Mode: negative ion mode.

MsmsSpectrum(spectrum="F1", precursorCharge="1-", energy=77, parentMz=109.0408, peaks=[(40.0193, 14.6, "C2H2N- (loss of C3H3NO)"), (41.9987, 16.3, "CNO- (loss of C4H5N)"), (50.0038, 14.0, "C3N- (loss of C2H5NO)"), (58.0302, 8.9), (65.0143, 8.9, "C3HN2- (loss of C2H4O)"), (67.0303, 86.8, "C3H3N2- (loss of C2H2O)"), (82.0301, 28.1, "C4H4NO- (loss of HCN)"), (109.0410, 100.0, "precursor")])
ID: Likely formula C5H6N2O ([M-H]-, ion C5H5N2O-). Elutes at 0.6 min.
Possible structures for C5H6N2O [M-H]- (probability): N-[(Z)-2-cyanoethenyl]acetamide, CC(=O)NC=CC#N, p=31%; N-(1-cyanoethenyl)acetamide, C=C(C#N)NC(C)=O, p=8%; something else, p=61%

MsmsSpectrum(spectrum="F2", precursorCharge="1-", energy=77, parentMz=106.0412, peaks=[(41.0146, 52.2), (64.0194, 9.0, "C4H2N- (loss of CH2N2)"), (65.0146, 11.3, "C3HN2- (loss of C2H3N)"), (106.0413, 100.0, "precursor")])
ID: Likely formula C5H5N3 ([M-H]-, ion C5H4N3-). Elutes at 0.6 min.
Possible structures for C5H5N3 [M-H]- (probability): 5-ethynyl-1H-imidazol-2-amine, C#Cc1cnc(N)[nH]1, p=11%; CC(CC#N)=NC#N (in silico), p=4%; something else, p=85%

MsmsSpectrum(spectrum="F3", precursorCharge="1-", energy=77, parentMz=473.2829, peaks=[(62.9642, 2.6), (78.9590, 3.4, "O3P-"), (96.9602, 0.7), (173.0970, 1.6, "C12H13O-"), (189.1293, 0.7, "C13H17O-"), (205.1600, 14.5, "C14H21O-"), (267.1157, 1.2, "C14H20O3P-"), (457.2509, 6.9, "C27H38O4P- (loss of CH4)"), (458.2604, 1.7, "C27H39O4P-•"), (473.2830, 100.0, "precursor")])
ID: Likely formula C28H43O4P ([M-H]-, ion C28H42O4P-). Likely class: Organic phosphoric acids and derivatives. Elutes at 0.7 min.
Possible structures for C28H43O4P [M-H]- (probability): bis(2,4-ditert-butylphenyl) hydrogen phosphate, CC(C)(C)c1ccc(OP(=O)(O)Oc2ccc(C(C)(C)C)cc2C(C)(C)C)c(C(C)(C)C)c1, p=46%; bis(3,5-ditert-butyl-4-hydroxyphenyl)phosphinic acid, CC(C)(C)c1cc(P(=O)(O)c2cc(C(C)(C)C)c(O)c(C(C)(C)C)c2)cc(C(C)(C)C)c1O, p=9%; CC(C)(C)CC(C)(C)c1ccc(OP(=O)(O)Oc2ccc(C(C)(C)CC(C)(C)C)cc2)cc1, p=6%; bis(3,5-ditert-butylphenyl) hydrogen phosphate, CC(C)(C)c1cc(OP(=O)(O)Oc2cc(C(C)(C)C)cc(C(C)(C)C)c2)cc(C(C)(C)C)c1, p=3%; something else, p=36%

MsmsSpectrum(spectrum="F4", precursorCharge="1-", energy=77, parentMz=106.0412, peaks=[(41.0146, 67.5), (64.0193, 6.9, "C4H2N- (loss of CH2N2)"), (65.0147, 8.2, "C3HN2- (loss of C2H3N)"), (106.0413, 100.0, "precursor")])
ID: Ion formula C5H4N3-; adduct and structure open. Elutes at 0.7 min.

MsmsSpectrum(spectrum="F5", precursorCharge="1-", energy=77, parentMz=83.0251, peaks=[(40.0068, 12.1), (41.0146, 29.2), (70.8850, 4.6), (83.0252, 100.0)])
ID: Likely formula C3H4N2O ([M-H]-, ion C3H3N2O-). Elutes at 0.7 min.

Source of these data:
Organism or sample type: Escherichia coli
Mass spectrometer: Thermo Orbitrap Exploris 240
Sample: strain: clinical isolate; time: 0 h; treatment: untreated growth control; material: bacterial cell pellet
Study: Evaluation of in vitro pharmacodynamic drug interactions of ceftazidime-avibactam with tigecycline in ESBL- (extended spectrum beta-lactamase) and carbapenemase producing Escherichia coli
